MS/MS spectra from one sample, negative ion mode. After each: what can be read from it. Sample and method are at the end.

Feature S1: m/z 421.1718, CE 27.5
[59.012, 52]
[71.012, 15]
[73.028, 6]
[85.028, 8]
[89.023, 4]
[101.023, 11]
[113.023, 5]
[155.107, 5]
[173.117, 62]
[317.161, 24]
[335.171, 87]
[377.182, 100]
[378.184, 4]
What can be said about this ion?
Likely formula C18H30O11 ([M-H]-, ion C18H29O11-). Confidence 0.99.
Annotated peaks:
- 317.161: C15H25O7- loss of C3H4O4
- 335.171: C15H27O8- loss of C3H2O3
- 377.182: C17H29O9- loss of CO2

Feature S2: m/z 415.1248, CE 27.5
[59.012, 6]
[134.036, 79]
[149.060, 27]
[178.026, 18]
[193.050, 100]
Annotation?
Formula only (level 4): C20H21FN4O3S, [M-H]-.
Annotated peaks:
- 134.036: C6H4N3O-
- 149.060: C7H7N3O-•
- 178.026: C7H4N3O3-
- 193.050: C11H10FS-

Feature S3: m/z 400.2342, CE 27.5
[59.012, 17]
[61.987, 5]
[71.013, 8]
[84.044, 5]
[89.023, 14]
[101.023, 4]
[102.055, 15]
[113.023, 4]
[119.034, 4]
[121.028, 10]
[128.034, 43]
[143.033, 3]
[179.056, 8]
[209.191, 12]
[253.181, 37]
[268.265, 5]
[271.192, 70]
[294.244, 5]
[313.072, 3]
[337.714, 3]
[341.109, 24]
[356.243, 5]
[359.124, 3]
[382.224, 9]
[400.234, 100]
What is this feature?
Composition C20H34NO7-; not identified further. Likely class: Carboxylic acids and derivatives. Confidence 1.00.
Annotated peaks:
- 179.056: C6H11O6-
- 209.191: C14H25O- loss of C6H9NO6
- 253.181: C15H25O3- loss of C5H9NO4
- 268.265: C17H34NO- loss of C3O6
- 271.192: C15H27O4- loss of C5H7NO3
- 294.244: C18H32NO2- loss of C2H2O5
- 382.224: C20H32NO6- loss of H2O
- 400.234: C20H34NO7- (precursor)

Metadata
Organism listed for the study: Physcomitrium patens
MS platform: Q Exactive
Dataset: Reference metabolome of Physcomitrium patens, several tissues, redundant spectra removed
